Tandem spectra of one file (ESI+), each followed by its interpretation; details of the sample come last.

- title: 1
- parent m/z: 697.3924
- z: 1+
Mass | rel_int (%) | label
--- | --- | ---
120.0800 | 100 | 
233.1644 | 99 | C14H21N2O+
261.1597 | 60 | C15H21N2O2+
279.1683 | 58 | C15H23N2O3+
419.2289 | 47 | 
318.1800 | 35 | C17H24N3O3+
401.2159 | 34 | 
288.1326 | 29 | C15H18N3O3+
697.3937 | 28 | C36H53N6O8+ precursor
548.2855 | 21 | 
249.1214 | 19 | C13H17N2O3+
221.1277 | 18 | C12H17N2O2+
260.1394 | 17 | 
391.2376 | 16 | C25H31N2O2+
254.1502 | 14 | 
234.1672 | 13 | 
373.2227 | 13 | C20H29N4O3+
538.3044 | 12 | C34H40N3O3+ loss of C2H13N3O5
121.0843 | 12 | 
272.1610 | 12 | 
374.2086 | 12 | C25H28NO2+
280.1718 | 12 | 
420.2320 | 12 | 
306.1428 | 11 | C15H20N3O4+
159.0767 | 11 | 
402.2197 | 10 | 
566.2917 | 10 | C30H40N5O6+ loss of C6H13NO2
319.1836 | 10 | 
Call: Likely formula C36H52N6O8 ([M+H]+, ion C36H53N6O8+). Likely class: Carboxylic acids and derivatives. RT 4.2 min.

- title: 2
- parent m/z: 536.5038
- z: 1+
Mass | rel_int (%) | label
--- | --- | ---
264.2692 | 100 | 
282.2788 | 45 | C18H36NO+
262.2533 | 42 | 
381.7992 | 36 | 
336.8024 | 32 | 
426.7972 | 29 | 
265.2711 | 27 | 
408.7878 | 19 | 
318.7912 | 17 | 
280.2628 | 13 | C18H34NO+
489.8091 | 12 | 
424.8035 | 12 | 
252.2684 | 11 | C17H34N+
471.7984 | 11 | 
354.8096 | 10 | 
263.2554 | 9 | 
363.7890 | 9 | 
236.2387 | 9 | 
379.7989 | 8 | 
280.8654 | 7 | 
444.8131 | 7 | 
334.8074 | 7 | 
518.4942 | 6 | 
415.8072 | 6 | 
427.7991 | 6 | 
453.7831 | 5 | 
316.7939 | 5 | 
283.2841 | 5 | 
Call: Cer 34:2;O2, C34H65NO3, [M+H]+; ceramide by its class-specific fragments. Sum composition; the individual chains are not resolved. RT 10.4 min.

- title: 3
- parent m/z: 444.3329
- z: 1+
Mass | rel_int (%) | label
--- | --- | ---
444.3316 | 100 | C24H46NO6+ precursor
85.0285 | 30 | C4H5O2+
301.2367 | 27 | C17H33O4+ loss of C7H13NO2
339.2523 | 20 | C20H35O4+ loss of C4H11NO2
427.3196 | 11 | 
219.2090 | 10 | C16H27+
144.1024 | 10 | 
121.0997 | 9 | C9H13+
237.2197 | 9 | C16H29O+
409.3059 | 8 | 
181.1589 | 7 | 
159.1167 | 6 | C12H15+
95.0849 | 6 | C7H11+
147.1123 | 5 | 
Call: Level 3: CAR 17:1;O2 | C24H45NO6 | [M+H]+. Only the carbons, unsaturation and extra oxygens of the chain are known. RT 5.4 min.

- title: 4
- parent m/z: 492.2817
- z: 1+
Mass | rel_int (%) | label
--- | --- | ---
120.0804 | 100 | 
262.1178 | 49 | C13H16N3O3+
217.0952 | 31 | C12H13N2O2+
186.1229 | 25 | C8H16N3O2+
245.0916 | 21 | C13H13N2O3+
86.0970 | 18 | C5H12N+
201.1214 | 16 | 
234.1225 | 16 | C12H16N3O2+
316.1634 | 14 | C17H22N3O3+ loss of C7H16N2O3
110.0701 | 13 | C5H8N3+
229.1160 | 12 | 
263.1220 | 11 | 
235.1098 | 11 | C17H15O+
132.1016 | 11 | C6H14NO2+
229.1534 | 10 | C11H21N2O3+
136.0753 | 10 | C8H10NO+
175.0887 | 10 | 
207.1130 | 10 | C11H15N2O2+
159.0907 | 8 | C10H11N2+
145.0591 | 8 | 
231.1655 | 8 | 
130.0634 | 7 | 
121.0840 | 7 | 
104.0524 | 7 | 
84.0436 | 6 | C4H6NO+
169.0990 | 6 | 
141.1014 | 6 | C7H13N2O+
214.1161 | 6 | 
Call: Likely formula C24H37N5O6 ([M+H]+, ion C24H38N5O6+). RT 3.5 min.
Candidates for C24H37N5O6 [M+H]+, with the chance of each: CCC(C)C(NC(=O)C(NC(=O)C(CC(N)=O)NC(=O)C(N)Cc1ccccc1)C(C)C)C(=O)O (in silico), p=0.09 | CC(C)CC(NC(=O)C(NC(=O)C(CC(N)=O)NC(=O)C(N)Cc1ccccc1)C(C)C)C(=O)O (in silico), p=0.07 | something else, p=0.84

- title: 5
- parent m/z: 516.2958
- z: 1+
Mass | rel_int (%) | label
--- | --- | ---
462.2644 | 100 | C26H40NO4S+ loss of 3 H2O
337.2511 | 89 | C24H33O+ loss of C2H13NO6S
126.0212 | 80 | C2H8NO3S+
208.0635 | 36 | C7H14NO4S+
480.2784 | 33 | 
463.2703 | 31 | 
355.2641 | 31 | C21H39O2S+ loss of C5H7NO5
136.0751 | 23 | C8H10NO+
159.1149 | 22 | 
338.2555 | 22 | 
86.0963 | 20 | C5H12N+
201.1215 | 18 | 
231.1716 | 17 | 
213.1638 | 16 | C16H21+
120.0815 | 16 | 
161.1311 | 16 | C12H17+
171.1130 | 16 | 
199.1466 | 15 | C15H19+
159.0895 | 14 | 
319.2408 | 14 | C24H31+ loss of C2H15NO7S
227.1402 | 14 | 
174.0577 | 14 | C7H12NO2S+
243.1669 | 13 | 
335.2386 | 12 | C21H35OS+ loss of C5H11NO6
293.2240 | 11 | 
356.2673 | 11 | 
241.1567 | 10 | C17H21O+
225.1644 | 10 | 
Call: Best ion formula, uncertain: C26H46NO7S+. RT 3.9 min.
Candidates for C26H45NO7S [M+H]+, with the chance of each: taurohyocholic acid, CC(CCC(=O)NCCS(=O)(=O)O)C1CCC2C3C(O)C(O)C4CC(O)CCC4(C)C3CCC12C, p=0.22 | something else, p=0.78

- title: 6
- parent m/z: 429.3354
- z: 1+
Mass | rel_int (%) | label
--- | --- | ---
133.0634 | 100 | C9H9O+
411.3269 | 35 | 
133.0996 | 18 | C10H13+
173.1314 | 14 | C13H17+
135.1165 | 13 | C10H15+
145.1002 | 13 | C11H13+
151.0752 | 13 | C9H11O2+
412.3270 | 12 | 
159.1160 | 11 | C12H15+
214.1652 | 10 | 
109.0995 | 10 | 
161.1318 | 9 | C12H17+
147.1143 | 9 | 
255.2090 | 9 | C19H27+ loss of C9H18O3
107.0866 | 9 | 
95.0863 | 8 | 
105.0707 | 8 | 
317.2490 | 8 | 
213.1684 | 8 | 
253.1952 | 7 | C19H25+ loss of C9H20O3
134.0667 | 7 | 
215.1798 | 7 | 
119.0856 | 6 | C9H11+
211.1451 | 6 | 
175.1469 | 6 | C13H19+
293.2182 | 5 | 
227.1761 | 5 | 
157.1003 | 5 | C12H13+
Call: Composition C28H45O3+; not identified further. RT 5.5 min.

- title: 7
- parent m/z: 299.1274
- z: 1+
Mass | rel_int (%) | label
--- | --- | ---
107.0485 | 100 | C7H7O+ loss of C11H12O3
133.0636 | 73 | C9H9O+ loss of C9H10O3
145.0641 | 45 | C10H9O+ loss of C8H10O3
121.0635 | 14 | C8H9O+ loss of C10H10O3
245.0942 | 9 | C18H13O+ loss of 3 H2O
159.0808 | 8 | 
105.0704 | 8 | 
108.0527 | 8 | 
134.0659 | 7 | 
248.0791 | 6 | 
217.0997 | 6 | C17H13+ loss of CH6O4
131.0500 | 5 | 
146.0690 | 5 | 
141.0645 | 5 | 
147.0828 | 5 | 
149.0604 | 5 | 
231.0789 | 5 | 
263.0935 | 4 | 
121.0291 | 4 | 
135.0435 | 4 | 
150.0614 | 4 | 
246.1032 | 4 | 
169.0592 | 4 | 
Call: Formula C18H18O4, ion [M+H]+. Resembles Enterolactone (O=C1OCC(Cc2cccc(O)c2)C1Cc1cccc(O)c1) but not peak for peak; possibly an isomer. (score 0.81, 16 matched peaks). RT 4.5 min.

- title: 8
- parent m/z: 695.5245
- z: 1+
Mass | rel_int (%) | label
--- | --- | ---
355.2630 | 100 | C24H35O2+
356.2680 | 32 | 
305.2469 | 31 | C20H33O2+
245.1548 | 13 | 
337.2494 | 12 | C24H33O+
161.1299 | 10 | 
147.1134 | 9 | 
207.1369 | 8 | C13H19O2+
306.2502 | 7 | 
195.1388 | 7 | 
159.1171 | 6 | C12H15+
269.2303 | 5 | 
199.1450 | 5 | 
190.9055 | 5 | 
135.1173 | 4 | 
273.1840 | 4 | C18H25O2+
189.1262 | 4 | C13H17O+
247.1740 | 4 | 
693.4413 | 4 | 
319.2417 | 4 | 
Call: Likely formula C44H70O6 ([M+H]+, ion C44H71O6+). RT 9.7 min.
Candidates for C44H70O6 [M+H]+, with the chance of each: CCC=CCC=CCC=CCC=CCCCCCCC(=O)OC1CCC2(C)C(C1)CC(O)C1C2CC(O)C2(C)C(C(C)CCC(=O)O)CCC12 (in silico), p=0.20 | something else, p=0.80

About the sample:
Species: Mus musculus
MS platform: impact
Run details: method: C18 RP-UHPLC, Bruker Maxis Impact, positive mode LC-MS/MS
Tags: GNPS, Metabolomics, mus musculus
